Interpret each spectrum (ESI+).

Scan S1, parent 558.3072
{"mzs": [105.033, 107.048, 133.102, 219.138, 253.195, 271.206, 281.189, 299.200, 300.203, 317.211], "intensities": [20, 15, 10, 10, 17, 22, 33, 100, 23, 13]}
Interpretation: C31H44NO8+; most likely C31H40O8 as [M+NH4]+. No structure assigned. tR 6.0 min.
Annotated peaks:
  m/z 105.033 C7H5O+
  m/z 107.048 C7H7O+
  m/z 133.102 C10H13+
  m/z 219.138 C14H19O2+
  m/z 253.195 C19H25+
  m/z 271.206 C19H27O+
  m/z 281.189 C20H25O+
  m/z 299.200 C20H27O2+
  m/z 317.211 C20H29O3+

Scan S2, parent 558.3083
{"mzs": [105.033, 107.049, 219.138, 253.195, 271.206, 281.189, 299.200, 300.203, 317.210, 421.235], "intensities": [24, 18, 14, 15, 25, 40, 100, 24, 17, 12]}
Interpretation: C31H44NO8+; most likely C31H40O8 as [M+NH4]+. No structure assigned. tR 5.9 min.
Annotated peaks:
  m/z 105.033 C7H5O+
  m/z 107.049 C7H7O+
  m/z 219.138 C14H19O2+
  m/z 253.195 C19H25+
  m/z 271.206 C19H27O+
  m/z 281.189 C20H25O+
  m/z 299.200 C20H27O2+
  m/z 317.210 C20H29O3+
  m/z 421.235 C27H33O4+ (C4H11NO4 lost)

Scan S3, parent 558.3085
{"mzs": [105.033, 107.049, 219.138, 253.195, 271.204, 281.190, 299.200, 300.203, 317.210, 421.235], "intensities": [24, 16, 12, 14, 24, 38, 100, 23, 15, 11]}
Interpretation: C31H44NO8+; most likely C31H40O8 as [M+NH4]+. No structure assigned. tR 5.9 min.
Annotated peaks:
  m/z 105.033 C7H5O+
  m/z 107.049 C7H7O+
  m/z 219.138 C14H19O2+
  m/z 253.195 C19H25+
  m/z 271.204 C19H27O+
  m/z 281.190 C20H25O+
  m/z 299.200 C20H27O2+
  m/z 317.210 C20H29O3+
  m/z 421.235 C27H33O4+ (C4H11NO4 lost)

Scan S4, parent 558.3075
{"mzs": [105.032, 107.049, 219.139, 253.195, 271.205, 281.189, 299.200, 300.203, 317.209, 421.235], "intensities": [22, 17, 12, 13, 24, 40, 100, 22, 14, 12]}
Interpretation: C31H44NO8+; most likely C31H40O8 as [M+NH4]+. No structure assigned. tR 6.0 min.
Annotated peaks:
  m/z 105.032 C7H5O+
  m/z 107.049 C7H7O+
  m/z 219.139 C14H19O2+
  m/z 253.195 C19H25+
  m/z 271.205 C19H27O+
  m/z 281.189 C20H25O+
  m/z 299.200 C20H27O2+
  m/z 317.209 C20H29O3+
  m/z 421.235 C27H33O4+ (C4H11NO4 lost)

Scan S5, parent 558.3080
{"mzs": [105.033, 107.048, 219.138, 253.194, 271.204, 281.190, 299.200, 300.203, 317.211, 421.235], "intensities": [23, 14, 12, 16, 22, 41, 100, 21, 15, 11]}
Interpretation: C31H44NO8+; most likely C31H40O8 as [M+NH4]+. No structure assigned. tR 6.0 min.
Annotated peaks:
  m/z 105.033 C7H5O+
  m/z 107.048 C7H7O+
  m/z 219.138 C14H19O2+
  m/z 253.194 C19H25+
  m/z 271.204 C19H27O+
  m/z 281.190 C20H25O+
  m/z 299.200 C20H27O2+
  m/z 317.211 C20H29O3+
  m/z 421.235 C27H33O4+ (C4H11NO4 lost)

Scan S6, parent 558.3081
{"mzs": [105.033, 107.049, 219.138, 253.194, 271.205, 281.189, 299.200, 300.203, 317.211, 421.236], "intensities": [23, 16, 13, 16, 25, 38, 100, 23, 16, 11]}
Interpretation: C31H44NO8+; most likely C31H40O8 as [M+NH4]+. No structure assigned. tR 5.9 min.
Annotated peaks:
  m/z 105.033 C7H5O+
  m/z 107.049 C7H7O+
  m/z 219.138 C14H19O2+
  m/z 253.194 C19H25+
  m/z 271.205 C19H27O+
  m/z 281.189 C20H25O+
  m/z 299.200 C20H27O2+
  m/z 317.211 C20H29O3+
  m/z 421.236 C27H33O4+ (C4H11NO4 lost)

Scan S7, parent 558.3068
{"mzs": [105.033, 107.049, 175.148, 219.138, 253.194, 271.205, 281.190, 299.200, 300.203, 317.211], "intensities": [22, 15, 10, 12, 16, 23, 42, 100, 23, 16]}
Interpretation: C31H44NO8+; most likely C31H40O8 as [M+NH4]+. No structure assigned. tR 6.0 min.
Annotated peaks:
  m/z 105.033 C7H5O+
  m/z 107.049 C7H7O+
  m/z 175.148 C13H19+
  m/z 219.138 C14H19O2+
  m/z 253.194 C19H25+
  m/z 271.205 C19H27O+
  m/z 281.190 C20H25O+
  m/z 299.200 C20H27O2+
  m/z 317.211 C20H29O3+

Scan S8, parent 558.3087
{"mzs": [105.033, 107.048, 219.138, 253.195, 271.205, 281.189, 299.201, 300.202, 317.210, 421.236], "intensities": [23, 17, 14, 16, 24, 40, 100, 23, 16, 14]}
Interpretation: C31H44NO8+; most likely C31H40O8 as [M+NH4]+. No structure assigned. tR 5.9 min.
Annotated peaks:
  m/z 105.033 C7H5O+
  m/z 107.048 C7H7O+
  m/z 219.138 C14H19O2+
  m/z 253.195 C19H25+
  m/z 271.205 C19H27O+
  m/z 281.189 C20H25O+
  m/z 299.201 C20H27O2+
  m/z 317.210 C20H29O3+
  m/z 421.236 C27H33O4+ (C4H11NO4 lost)

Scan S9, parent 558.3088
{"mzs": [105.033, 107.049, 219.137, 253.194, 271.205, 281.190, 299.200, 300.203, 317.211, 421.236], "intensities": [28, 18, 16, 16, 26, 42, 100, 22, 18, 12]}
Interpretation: C31H44NO8+; most likely C31H40O8 as [M+NH4]+. No structure assigned. tR 5.9 min.
Annotated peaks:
  m/z 105.033 C7H5O+
  m/z 107.049 C7H7O+
  m/z 219.137 C14H19O2+
  m/z 253.194 C19H25+
  m/z 271.205 C19H27O+
  m/z 281.190 C20H25O+
  m/z 299.200 C20H27O2+
  m/z 317.211 C20H29O3+
  m/z 421.236 C27H33O4+ (C4H11NO4 lost)

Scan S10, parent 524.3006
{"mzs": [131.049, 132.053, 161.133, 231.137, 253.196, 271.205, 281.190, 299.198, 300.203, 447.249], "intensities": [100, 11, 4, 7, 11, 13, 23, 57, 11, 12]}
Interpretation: C31H42NO6+; most likely C31H38O6 as [M+NH4]+. No structure assigned. tR 6.0 min.
Annotated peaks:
  m/z 131.049 C9H7O+
  m/z 161.133 C12H17+
  m/z 231.137 C15H19O2+
  m/z 253.196 C19H25+
  m/z 271.205 C19H27O+
  m/z 281.190 C20H25O+
  m/z 299.198 C20H27O2+
  m/z 447.249 C29H35O4+ (C2H7NO2 lost)

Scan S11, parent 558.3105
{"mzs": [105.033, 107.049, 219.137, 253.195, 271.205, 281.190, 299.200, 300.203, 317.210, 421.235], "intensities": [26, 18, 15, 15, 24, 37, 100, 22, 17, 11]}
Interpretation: C31H44NO8+; most likely C31H40O8 as [M+NH4]+. No structure assigned. tR 5.9 min.
Annotated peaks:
  m/z 105.033 C7H5O+
  m/z 107.049 C7H7O+
  m/z 219.137 C14H19O2+
  m/z 253.195 C19H25+
  m/z 271.205 C19H27O+
  m/z 281.190 C20H25O+
  m/z 299.200 C20H27O2+
  m/z 317.210 C20H29O3+
  m/z 421.235 C27H33O4+ (C4H11NO4 lost)

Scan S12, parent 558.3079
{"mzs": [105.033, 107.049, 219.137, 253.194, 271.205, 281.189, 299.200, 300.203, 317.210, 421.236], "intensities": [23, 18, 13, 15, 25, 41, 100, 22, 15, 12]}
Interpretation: C31H44NO8+; most likely C31H40O8 as [M+NH4]+. No structure assigned. tR 5.9 min.
Annotated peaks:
  m/z 105.033 C7H5O+
  m/z 107.049 C7H7O+
  m/z 219.137 C14H19O2+
  m/z 253.194 C19H25+
  m/z 271.205 C19H27O+
  m/z 281.189 C20H25O+
  m/z 299.200 C20H27O2+
  m/z 317.210 C20H29O3+
  m/z 421.236 C27H33O4+ (C4H11NO4 lost)

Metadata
Organism: Euphorbia weberbaueri
MS platform: Maxis II q-TOF
Preparation in this study: Plant extracts analysed on a Maxis II q-TOF with MS2 acquisition; solvent blanks and pooled QC injections interspersed.
Study: Various plant parts
Accession: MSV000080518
